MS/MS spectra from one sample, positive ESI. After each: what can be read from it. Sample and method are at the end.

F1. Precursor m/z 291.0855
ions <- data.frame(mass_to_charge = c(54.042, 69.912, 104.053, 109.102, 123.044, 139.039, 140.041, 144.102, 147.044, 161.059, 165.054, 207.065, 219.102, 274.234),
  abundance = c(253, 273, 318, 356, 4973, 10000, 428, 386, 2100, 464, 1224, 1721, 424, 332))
epicatechin, C15H14O6, [M+H]+, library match (level 2). SMILES Oc1cc(O)c2c(c1)OC(c1ccc(O)c(O)c1)C(O)C2 Ambiguous: 3`,4,4`,5,7-Pentahydroxyflavan (Oc1cc(O)c2c(c1)OC(c1ccc(O)c(O)c1)CC2O) fits too. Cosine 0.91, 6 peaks. Retention 7.5 min.

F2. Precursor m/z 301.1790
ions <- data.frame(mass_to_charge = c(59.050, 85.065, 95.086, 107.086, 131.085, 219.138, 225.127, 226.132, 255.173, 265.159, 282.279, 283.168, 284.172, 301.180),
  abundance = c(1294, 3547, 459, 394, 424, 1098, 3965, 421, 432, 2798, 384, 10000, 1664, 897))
Ion formula C19H25O3+; adduct and structure open. Retention 8.3 min.

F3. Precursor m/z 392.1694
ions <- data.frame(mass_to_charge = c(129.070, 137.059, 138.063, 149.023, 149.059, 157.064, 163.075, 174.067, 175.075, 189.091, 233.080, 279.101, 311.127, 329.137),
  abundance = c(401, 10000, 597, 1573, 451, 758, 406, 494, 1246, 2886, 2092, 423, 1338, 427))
C20H22O7, [M+NH4]+: Nortrachelogenin or an isomer (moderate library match). COc1cc(CC2COC(=O)C2(O)Cc2ccc(O)c(OC)c2)ccc1O. Retention 8.3 min.

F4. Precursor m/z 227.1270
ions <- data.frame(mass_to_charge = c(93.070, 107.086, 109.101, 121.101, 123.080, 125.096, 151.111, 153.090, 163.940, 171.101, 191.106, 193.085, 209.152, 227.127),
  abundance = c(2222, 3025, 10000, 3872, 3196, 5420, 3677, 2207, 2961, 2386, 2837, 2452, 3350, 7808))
Ion formula C12H19O4+; adduct and structure open. Retention 7.9 min.
Chance of each structure for C12H18O4 [M+H]+: C#CCOC(=O)CCCCCCCC(=O)O (in silico), p=9%; [(2E,6E)-8-acetyloxyocta-2,6-dienyl] acetate, CC(=O)OCC=CCCC=CCOC(C)=O, p=5%; none of these, p=86%

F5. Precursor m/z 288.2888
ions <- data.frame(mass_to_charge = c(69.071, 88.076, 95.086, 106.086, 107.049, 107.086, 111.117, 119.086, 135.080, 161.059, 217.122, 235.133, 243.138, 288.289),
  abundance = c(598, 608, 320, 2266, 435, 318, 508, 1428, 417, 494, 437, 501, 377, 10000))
Ion formula C17H38NO2+; adduct and structure open. Retention 8.1 min.
Chance of each structure for C17H34O2 [M+NH4]+: Methyl hexadecanoate, CCCCCCCCCCCCCCCC(=O)OC, p=30%; FA 17:0, CCCCCCCCCCCCCCCCC(=O)O, p=17%; none of these, p=53%

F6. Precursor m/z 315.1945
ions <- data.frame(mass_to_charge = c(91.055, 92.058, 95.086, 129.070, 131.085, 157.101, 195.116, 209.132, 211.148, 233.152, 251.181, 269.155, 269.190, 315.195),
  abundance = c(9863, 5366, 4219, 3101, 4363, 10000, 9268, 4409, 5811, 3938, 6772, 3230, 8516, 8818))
Fragment formulas: 157.101 C12H13+, 91.055 C7H7+. Ion formula C20H27O3+; adduct and structure open. Retention 8.2 min.

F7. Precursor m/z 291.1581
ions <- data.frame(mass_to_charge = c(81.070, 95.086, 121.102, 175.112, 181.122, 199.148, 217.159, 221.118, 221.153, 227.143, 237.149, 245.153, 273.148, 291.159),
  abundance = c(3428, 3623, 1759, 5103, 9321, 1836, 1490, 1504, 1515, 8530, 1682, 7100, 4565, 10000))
Main product ions: 273.148 C17H21O3+, 227.143 C16H19O+, 181.122 C11H17O2+, 175.112 C12H15O+. Ion formula C17H23O4+; adduct and structure open. Retention 8.1 min.

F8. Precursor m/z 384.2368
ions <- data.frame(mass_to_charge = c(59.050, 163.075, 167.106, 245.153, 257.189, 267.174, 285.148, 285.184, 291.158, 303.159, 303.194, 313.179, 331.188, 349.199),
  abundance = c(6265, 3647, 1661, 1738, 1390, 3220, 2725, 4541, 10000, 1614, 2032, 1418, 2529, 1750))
Likely formula C20H30O6 ([M+NH4]+, ion C20H34NO6+). Retention 8.1 min.

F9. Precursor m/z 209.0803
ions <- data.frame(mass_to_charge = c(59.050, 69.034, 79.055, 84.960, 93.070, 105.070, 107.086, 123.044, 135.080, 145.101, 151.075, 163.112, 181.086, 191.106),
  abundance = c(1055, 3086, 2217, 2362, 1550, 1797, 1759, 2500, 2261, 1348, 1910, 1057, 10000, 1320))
Ion formula C11H13O4+; adduct and structure open. Retention 8.2 min.

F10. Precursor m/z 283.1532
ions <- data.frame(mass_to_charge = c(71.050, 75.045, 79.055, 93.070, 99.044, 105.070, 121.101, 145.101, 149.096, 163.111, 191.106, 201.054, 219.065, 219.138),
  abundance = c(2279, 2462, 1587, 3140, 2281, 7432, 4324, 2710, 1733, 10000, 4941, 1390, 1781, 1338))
Likely formula C15H22O5 ([M+H]+, ion C15H23O5+). Retention 7.9 min.

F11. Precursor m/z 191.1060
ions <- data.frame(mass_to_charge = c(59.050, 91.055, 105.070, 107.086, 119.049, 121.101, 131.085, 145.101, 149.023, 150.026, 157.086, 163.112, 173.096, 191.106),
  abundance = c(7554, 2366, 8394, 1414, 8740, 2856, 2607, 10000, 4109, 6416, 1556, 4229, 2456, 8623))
Fragments: 145.101 C11H13+, 119.049 C8H7O+. Ion formula C12H15O2+; adduct and structure open. Retention 7.9 min.

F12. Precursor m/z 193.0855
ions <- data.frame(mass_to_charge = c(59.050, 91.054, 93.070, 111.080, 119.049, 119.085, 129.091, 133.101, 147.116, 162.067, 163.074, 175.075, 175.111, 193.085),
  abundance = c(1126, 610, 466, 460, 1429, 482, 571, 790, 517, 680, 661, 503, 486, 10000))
Ion formula C11H13O3+; adduct and structure open. Retention 7.8 min.

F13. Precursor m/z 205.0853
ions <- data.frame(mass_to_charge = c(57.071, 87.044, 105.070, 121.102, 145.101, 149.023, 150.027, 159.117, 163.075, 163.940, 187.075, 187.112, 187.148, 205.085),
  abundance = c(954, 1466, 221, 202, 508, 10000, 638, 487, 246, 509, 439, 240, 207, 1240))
Ion formula C12H13O3+; adduct and structure open. Retention 8.3 min.

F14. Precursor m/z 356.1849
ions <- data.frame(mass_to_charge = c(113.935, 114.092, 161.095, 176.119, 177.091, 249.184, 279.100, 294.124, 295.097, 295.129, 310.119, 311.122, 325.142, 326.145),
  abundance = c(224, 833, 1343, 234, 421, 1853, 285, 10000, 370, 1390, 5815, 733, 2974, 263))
C21H25NO4, seen as [M+H]+. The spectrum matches Glaucine, COc1cc2c(cc1OC)-c1c(OC)c(OC)cc3c1C(C2)N(C)CC3 (MSI level 2). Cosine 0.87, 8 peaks. Retention 7.6 min.

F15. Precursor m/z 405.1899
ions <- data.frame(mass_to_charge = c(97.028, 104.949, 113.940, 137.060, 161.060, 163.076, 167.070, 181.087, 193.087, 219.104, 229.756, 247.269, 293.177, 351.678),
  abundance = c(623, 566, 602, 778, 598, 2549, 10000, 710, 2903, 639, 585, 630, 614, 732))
Peaks explained: 193.087 C11H13O3+, 167.070 C9H11O3+, 163.076 C10H11O2+. Ion formula C22H29O7+; adduct and structure open. Retention 7.8 min.
Chance of each structure: COc1cc(CCC(=O)CC(O)CCc2cc(OC)c(O)c(OC)c2)ccc1O as [M+H]+, p=9%; 5,5'-Dimethoxysecoisolariciresinol, COc1cc(CC(CO)C(CO)Cc2cc(OC)c(O)c(OC)c2)cc(OC)c1O as [M+H-H2O]+, p=4%; COc1cc(CC(O)C(O)CC(O)CCc2cc(OC)c(O)c(OC)c2)ccc1O as [M+H-H2O]+, p=4%; none of these, p=83%

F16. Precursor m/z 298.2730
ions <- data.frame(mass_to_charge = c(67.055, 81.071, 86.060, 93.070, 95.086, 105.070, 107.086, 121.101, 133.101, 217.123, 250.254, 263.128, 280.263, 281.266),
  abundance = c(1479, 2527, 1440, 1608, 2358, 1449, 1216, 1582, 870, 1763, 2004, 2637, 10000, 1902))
Ion formula C18H36NO2+; adduct and structure open. Retention 8.2 min.

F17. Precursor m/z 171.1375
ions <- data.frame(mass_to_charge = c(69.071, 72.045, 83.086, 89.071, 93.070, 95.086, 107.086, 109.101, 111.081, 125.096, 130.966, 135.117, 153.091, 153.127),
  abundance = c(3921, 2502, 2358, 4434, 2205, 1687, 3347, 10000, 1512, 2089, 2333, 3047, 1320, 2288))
Main product ions: 109.101 C8H13+, 107.086 C8H11+, 69.071 C5H9+. Likely formula C10H18O2 ([M+H]+, ion C10H19O2+). Retention 8.3 min.

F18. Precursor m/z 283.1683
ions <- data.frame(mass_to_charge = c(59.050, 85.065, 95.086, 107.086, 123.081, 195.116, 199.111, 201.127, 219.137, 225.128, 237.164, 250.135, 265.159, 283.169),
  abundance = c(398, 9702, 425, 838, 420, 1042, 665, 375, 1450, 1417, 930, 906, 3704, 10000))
Ion formula C19H23O2+; adduct and structure open. Retention 8.4 min.

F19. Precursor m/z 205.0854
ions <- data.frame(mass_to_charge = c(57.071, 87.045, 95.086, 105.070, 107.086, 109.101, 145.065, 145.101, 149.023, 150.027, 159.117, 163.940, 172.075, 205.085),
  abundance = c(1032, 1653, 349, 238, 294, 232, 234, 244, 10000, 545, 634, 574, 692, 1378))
Fragment formulas: 149.023 C8H5O3+, 87.045 C4H7O2+, 57.071 C4H9+. Ion formula C12H13O3+; adduct and structure open. Retention 7.9 min.

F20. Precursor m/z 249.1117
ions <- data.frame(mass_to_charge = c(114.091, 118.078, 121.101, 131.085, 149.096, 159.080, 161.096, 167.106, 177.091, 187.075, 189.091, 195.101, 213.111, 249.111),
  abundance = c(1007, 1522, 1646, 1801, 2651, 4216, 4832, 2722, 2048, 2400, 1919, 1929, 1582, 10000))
Ion formula C14H17O4+; adduct and structure open. Retention 7.7 min.

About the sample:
Listed for the study as a whole: Bacteria, Fungi
Instrument: Q Exactive Plus
Material: building material coupon swab
Setting: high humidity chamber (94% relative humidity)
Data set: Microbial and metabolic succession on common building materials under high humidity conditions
